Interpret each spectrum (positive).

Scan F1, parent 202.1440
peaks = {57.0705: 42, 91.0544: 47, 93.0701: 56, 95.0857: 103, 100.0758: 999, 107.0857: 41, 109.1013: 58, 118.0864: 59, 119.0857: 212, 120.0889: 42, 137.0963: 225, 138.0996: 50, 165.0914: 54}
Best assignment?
C10H20NO3+; most likely C10H19NO3 as [M+H]+. No structure assigned. RT 2.3 min.
Peak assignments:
- 57.0705 C4H9+
- 91.0544 C7H7+
- 93.0701 C7H9+
- 95.0857 C7H11+
- 100.0758 C5H10NO+
- 107.0857 C8H11+ (loss of C2H9NO3)
- 109.1013 C8H13+ (loss of C2H7NO3)
- 118.0864 C5H12NO2+ (loss of C5H8O)
- 119.0857 C9H11+ (loss of CH9NO3)
- 137.0963 C9H13O+ (loss of CH7NO2)

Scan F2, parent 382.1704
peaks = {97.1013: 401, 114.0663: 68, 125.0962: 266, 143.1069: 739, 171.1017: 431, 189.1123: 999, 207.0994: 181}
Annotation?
C15H28NO10+; most likely C15H24O10 as [M+NH4]+. No structure assigned. RT 2.3 min.
Peak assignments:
- 97.1013 C7H13+
- 125.0962 C8H13O+
- 143.1069 C8H15O2+
- 171.1017 C9H15O3+
- 189.1123 C9H17O4+

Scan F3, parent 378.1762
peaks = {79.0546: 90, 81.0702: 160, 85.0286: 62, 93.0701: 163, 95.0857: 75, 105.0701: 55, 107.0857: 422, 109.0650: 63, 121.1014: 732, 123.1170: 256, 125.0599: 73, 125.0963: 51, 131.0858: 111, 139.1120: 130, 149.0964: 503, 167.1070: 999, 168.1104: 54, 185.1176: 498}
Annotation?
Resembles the [M+NH4]+ spectrum of [(2S,3R,4S,5S,6R)-3,4,5-trihydroxy-6-(hydroxymethyl)oxan-2-yl] (2E,6E)-8-hydroxy-2,6-dimethylocta-2,6-dienoate (CC(=CCO)CCC=C(C)C(=O)OC1OC(CO)C(O)C(O)C1O, m/z 364.1966); the precursor differs by +O -H2. Likely C16H24O9, observed as [M+NH4]+. The formula is firmer than the structure. RT 2.4 min.
Peak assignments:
- 79.0546 C6H7+
- 81.0702 C6H9+
- 85.0286 C4H5O2+
- 93.0701 C7H9+
- 95.0857 C7H11+
- 105.0701 C8H9+
- 107.0857 C8H11+
- 109.0650 C7H9O+
- 121.1014 C9H13+
- 123.1170 C9H15+
- 125.0599 C7H9O2+
- 131.0858 C10H11+
- 139.1120 C9H15O+
- 149.0964 C10H13O+
- 167.1070 C10H15O2+
- 185.1176 C10H17O3+

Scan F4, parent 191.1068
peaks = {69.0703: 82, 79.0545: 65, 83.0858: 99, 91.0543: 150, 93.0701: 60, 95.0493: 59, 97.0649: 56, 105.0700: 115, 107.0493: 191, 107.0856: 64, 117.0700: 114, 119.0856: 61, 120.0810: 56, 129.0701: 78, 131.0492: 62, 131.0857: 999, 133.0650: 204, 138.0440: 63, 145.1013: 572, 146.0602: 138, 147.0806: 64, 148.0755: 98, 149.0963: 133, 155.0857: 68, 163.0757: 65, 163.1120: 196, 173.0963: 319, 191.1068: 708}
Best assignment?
Composition C12H15O2+; not identified further. Possibly formed in the source. RT 2.3 min.
Peak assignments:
- 69.0703 C5H9+
- 79.0545 C6H7+
- 83.0858 C6H11+
- 91.0543 C7H7+
- 93.0701 C7H9+ (loss of C5H6O2)
- 95.0493 C6H7O+ (loss of C6H8O)
- 97.0649 C6H9O+ (loss of C6H6O)
- 105.0700 C8H9+ (loss of C4H6O2)
- 107.0493 C7H7O+ (loss of C5H8O)
- 107.0856 C8H11+ (loss of C4H4O2)
- 117.0700 C9H9+ (loss of C3H6O2)
- 119.0856 C9H11+ (loss of C3H4O2)
- 129.0701 C10H9+ (loss of C2H6O2)
- 131.0492 C9H7O+ (loss of C3H8O)
- 131.0857 C10H11+ (loss of C2H4O2)
- 133.0650 C9H9O+ (loss of C3H6O)
- 145.1013 C11H13+ (loss of CH2O2)
- 147.0806 C10H11O+ (loss of C2H4O)
- 149.0963 C10H13O+ (loss of C2H2O)
- 155.0857 C12H11+ (loss of 2 H2O)
- 163.0757 C10H11O2+ (loss of C2H4)
- 163.1120 C11H15O+ (loss of CO)
- 173.0963 C12H13O+ (loss of H2O)
- 191.1068 C12H15O2+ precursor

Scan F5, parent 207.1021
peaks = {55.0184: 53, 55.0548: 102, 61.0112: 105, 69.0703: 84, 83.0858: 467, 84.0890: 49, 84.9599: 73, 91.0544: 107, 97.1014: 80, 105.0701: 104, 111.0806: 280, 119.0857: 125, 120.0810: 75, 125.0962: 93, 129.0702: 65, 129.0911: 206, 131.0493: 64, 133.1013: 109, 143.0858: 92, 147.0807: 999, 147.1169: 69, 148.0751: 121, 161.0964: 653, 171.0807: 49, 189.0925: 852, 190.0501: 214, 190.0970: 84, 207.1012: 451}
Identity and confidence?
Composition C12H15O3+; not identified further. RT 2.4 min.
Peak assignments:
- 55.0184 C3H3O+
- 55.0548 C4H7+
- 69.0703 C5H9+
- 83.0858 C6H11+
- 91.0544 C7H7+
- 105.0701 C8H9+
- 111.0806 C7H11O+ (loss of C5H4O2)
- 119.0857 C9H11+ (loss of C3H4O3)
- 125.0962 C8H13O+ (loss of C4H2O2)
- 129.0702 C10H9+ (loss of C2H6O3)
- 131.0493 C9H7O+ (loss of C3H8O2)
- 133.1013 C10H13+ (loss of C2H2O3)
- 143.0858 C11H11+ (loss of CH2O2 + H2O)
- 147.0807 C10H11O+ (loss of C2H4O2)
- 161.0964 C11H13O+ (loss of CH2O2)
- 171.0807 C12H11O+ (loss of 2 H2O)
- 207.1012 C12H15O3+ precursor

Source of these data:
Organism: Homo sapiens
Instrument: Q Exactive
This injection: extract: methanol; material: urine; clinical group: healthy; method: C18 positive ESI, Q Exactive
Project: Amerindians UrbanizationGradient
